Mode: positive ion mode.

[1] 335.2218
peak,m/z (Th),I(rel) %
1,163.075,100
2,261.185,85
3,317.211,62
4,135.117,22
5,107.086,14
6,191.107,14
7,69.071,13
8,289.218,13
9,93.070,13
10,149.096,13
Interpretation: Composition C20H31O4+; not identified further. (p = 1.00). RT = 10.3 min.
Annotated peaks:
- 69.071: C5H9+
- 93.070: C7H9+
- 107.086: C8H11+
- 135.117: C10H15+
- 149.096: C10H13O+ (loss of C10H18O3)
- 163.075: C10H11O2+ (loss of C10H20O2)
- 191.107: C12H15O2+ (loss of C8H16O2)
- 261.185: C17H25O2+ (loss of C3H6O2)
- 289.218: C19H29O2+ (loss of CH2O2)
- 317.211: C20H29O3+ (loss of H2O)

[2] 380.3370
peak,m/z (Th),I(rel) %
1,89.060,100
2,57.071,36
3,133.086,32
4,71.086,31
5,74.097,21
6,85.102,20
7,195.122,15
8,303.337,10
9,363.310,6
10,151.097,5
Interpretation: Composition C20H46NO5+; not identified further. Class: Organooxygen compounds. (p = 1.00). RT = 10.5 min.
Annotated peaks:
- 57.071: C4H9+
- 71.086: C5H11+
- 85.102: C6H13+
- 151.097: C6H15O4+
- 195.122: C8H19O5+ (loss of C12H27N)

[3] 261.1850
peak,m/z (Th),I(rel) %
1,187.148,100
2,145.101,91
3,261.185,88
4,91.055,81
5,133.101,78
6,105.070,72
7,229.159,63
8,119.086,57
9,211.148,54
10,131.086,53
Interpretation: Composition C17H25O2+; not identified further. (p = 1.00). RT = 10.2 min.
Annotated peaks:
- 91.055: C7H7+ (loss of C10H18O2)
- 105.070: C8H9+ (loss of C9H16O2)
- 119.086: C9H11+ (loss of C8H14O2)
- 131.086: C10H11+ (loss of C7H14O2)
- 133.101: C10H13+ (loss of C7H12O2)
- 145.101: C11H13+ (loss of C6H12O2)
- 187.148: C14H19+ (loss of C3H6O2)
- 211.148: C16H19+ (loss of CH6O2)
- 229.159: C16H21O+ (loss of CH4O)
- 261.185: C17H25O2+ (precursor)

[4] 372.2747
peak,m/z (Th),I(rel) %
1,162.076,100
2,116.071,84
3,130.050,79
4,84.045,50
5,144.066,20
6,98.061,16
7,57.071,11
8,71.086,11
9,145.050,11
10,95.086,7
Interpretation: C20H38NO5+; most likely C20H37NO5 as [M+H]+. No structure assigned. Class: Carboxylic acids and derivatives. (p = 0.98). RT = 10.3 min.
Annotated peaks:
- 57.071: C4H9+
- 71.086: C5H11+
- 84.045: C4H6NO+
- 95.086: C7H11+
- 98.061: C5H8NO+
- 116.071: C5H10NO2+
- 130.050: C5H8NO3+
- 144.066: C6H10NO3+
- 145.050: C6H9O4+
- 162.076: C6H12NO4+

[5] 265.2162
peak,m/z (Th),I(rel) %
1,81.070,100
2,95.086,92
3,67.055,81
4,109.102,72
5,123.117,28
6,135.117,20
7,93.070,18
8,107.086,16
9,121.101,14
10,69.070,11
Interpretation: Composition C17H29O2+; not identified further. (p = 1.00). RT = 10.5 min.
Annotated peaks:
- 67.055: C5H7+ (loss of C12H22O2)
- 69.070: C5H9+ (loss of C12H20O2)
- 81.070: C6H9+ (loss of C11H20O2)
- 93.070: C7H9+ (loss of C10H20O2)
- 95.086: C7H11+ (loss of C10H18O2)
- 107.086: C8H11+ (loss of C9H18O2)
- 109.102: C8H13+ (loss of C9H16O2)
- 121.101: C9H13+ (loss of C8H16O2)
- 123.117: C9H15+ (loss of C8H14O2)
- 135.117: C10H15+ (loss of C7H14O2)

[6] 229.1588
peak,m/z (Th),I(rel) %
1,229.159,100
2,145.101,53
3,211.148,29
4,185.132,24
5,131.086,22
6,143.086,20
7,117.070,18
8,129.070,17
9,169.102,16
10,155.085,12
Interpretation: Composition C16H21O+; not identified further. (p = 1.00) May be an in-source fragment of scan 3. RT = 10.2 min.
Annotated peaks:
- 117.070: C9H9+ (loss of C7H12O)
- 129.070: C10H9+ (loss of C6H12O)
- 131.086: C10H11+ (loss of C6H10O)
- 143.086: C11H11+ (loss of C5H10O)
- 145.101: C11H13+ (loss of C5H8O)
- 155.085: C12H11+ (loss of C4H10O)
- 169.102: C13H13+ (loss of C3H8O)
- 185.132: C14H17+ (loss of C2H4O)
- 211.148: C16H19+ (loss of H2O)
- 229.159: C16H21O+ (precursor)

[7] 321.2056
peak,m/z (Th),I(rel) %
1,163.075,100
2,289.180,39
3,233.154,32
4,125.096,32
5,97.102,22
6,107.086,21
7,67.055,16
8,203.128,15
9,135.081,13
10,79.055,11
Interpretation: C19H29O4+; most likely C19H28O4 as [M+H]+. No structure assigned. (p = 0.97). RT = 10.6 min.
Annotated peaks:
- 67.055: C5H7+
- 79.055: C6H7+
- 97.102: C7H13+
- 107.086: C8H11+
- 125.096: C8H13O+ (loss of C11H16O3)
- 135.081: C9H11O+ (loss of C10H18O3)
- 163.075: C10H11O2+ (loss of C9H18O2)
- 203.128: C10H19O4+ (loss of C9H10)
- 233.154: C15H21O2+ (loss of C4H8O2)
- 289.180: C18H25O3+ (loss of CH4O)

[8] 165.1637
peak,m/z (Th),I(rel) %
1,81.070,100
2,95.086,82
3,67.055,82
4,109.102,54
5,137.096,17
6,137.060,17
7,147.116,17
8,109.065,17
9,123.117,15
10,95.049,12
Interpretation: Composition C12H21+; not identified further. (p = 1.00). RT = 10.6 min.
Annotated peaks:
- 67.055: C5H7+ (loss of C7H14)
- 81.070: C6H9+ (loss of C6H12)
- 95.086: C7H11+ (loss of C5H10)
- 109.102: C8H13+ (loss of C4H8)
- 123.117: C9H15+ (loss of C3H6)

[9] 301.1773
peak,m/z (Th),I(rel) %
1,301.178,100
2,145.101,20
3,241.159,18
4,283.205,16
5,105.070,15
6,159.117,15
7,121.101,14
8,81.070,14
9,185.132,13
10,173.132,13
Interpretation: Composition C17H26NaO3+; not identified further. Another ion of the same compound would help confirm this. (p = 0.92). RT = 10.0 min.
Annotated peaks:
- 81.070: C6H9+
- 105.070: C8H9+ (loss of C9H17NaO3)
- 121.101: C9H13+ (loss of C8H13NaO3)
- 145.101: C11H13+ (loss of C6H13NaO3)
- 159.117: C12H15+ (loss of C5H11NaO3)
- 173.132: C13H17+ (loss of C4H9NaO3)
- 241.159: C17H21O+ (loss of H5NaO2)
- 301.178: C17H26NaO3+ (precursor)

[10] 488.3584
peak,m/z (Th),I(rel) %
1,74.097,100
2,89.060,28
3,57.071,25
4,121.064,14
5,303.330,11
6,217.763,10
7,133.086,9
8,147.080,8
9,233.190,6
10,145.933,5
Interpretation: Composition C26H50NO7+; not identified further. Class: Benzene and substituted derivatives. (p = 1.00). RT = 10.0 min.
Annotated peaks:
- 57.071: C4H9+
- 121.064: C8H9O+
- 147.080: C10H11O+
- 233.190: C16H25O+

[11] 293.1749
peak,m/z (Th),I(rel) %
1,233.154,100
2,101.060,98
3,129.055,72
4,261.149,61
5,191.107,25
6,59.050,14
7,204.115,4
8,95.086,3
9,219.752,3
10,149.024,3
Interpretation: C17H25O4+; most likely C17H24O4 as [M+H]+. No structure assigned. (p = 0.99). RT = 10.3 min.
Structure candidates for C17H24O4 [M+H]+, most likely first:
- COC(=O)CCCC(=O)c1cc(C(C)C)c(OC)cc1C: 11%
- methyl 5-(4-ethoxy-2,3,6-trimethylphenyl)-5-oxopentanoate, CCOc1cc(C)c(C(=O)CCCC(=O)OC)c(C)c1C: 6%
- none of these: 83%
Annotated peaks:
- 59.050: C3H7O+
- 101.060: C5H9O2+ (loss of C12H16O2)
- 129.055: C6H9O3+ (loss of C11H16O)
- 191.107: C12H15O2+ (loss of C5H10O2)
- 233.154: C15H21O2+ (loss of C2H4O2)
- 261.149: C16H21O3+ (loss of CH4O)

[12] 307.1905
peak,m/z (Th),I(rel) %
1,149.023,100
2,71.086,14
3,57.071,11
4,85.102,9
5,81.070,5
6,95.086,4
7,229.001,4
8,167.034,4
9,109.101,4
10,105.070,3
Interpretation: C18H27O4+; most likely C18H26O4 as [M+H]+. No structure assigned. (p = 0.96). RT = 10.1 min.
Structure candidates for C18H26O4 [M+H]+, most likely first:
- Monoisodecyl phthalate, CC(C)CCCCCCCOC(=O)c1ccccc1C(=O)O: 11%
- none of these: 89%
Annotated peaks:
- 57.071: C4H9+
- 71.086: C5H11+
- 81.070: C6H9+
- 85.102: C6H13+
- 95.086: C7H11+
- 149.023: C8H5O3+ (loss of C10H22O)

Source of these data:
Instrument: Q Exactive HF
Study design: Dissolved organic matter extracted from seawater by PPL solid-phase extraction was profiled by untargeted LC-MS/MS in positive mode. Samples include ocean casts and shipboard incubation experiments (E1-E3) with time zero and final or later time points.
Method: LC-MS/MS positive mode, Q Exactive HF
Run type: blank
Data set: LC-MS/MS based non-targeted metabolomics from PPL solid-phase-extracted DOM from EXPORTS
Keywords: DOM, LC-MS/MS
Repository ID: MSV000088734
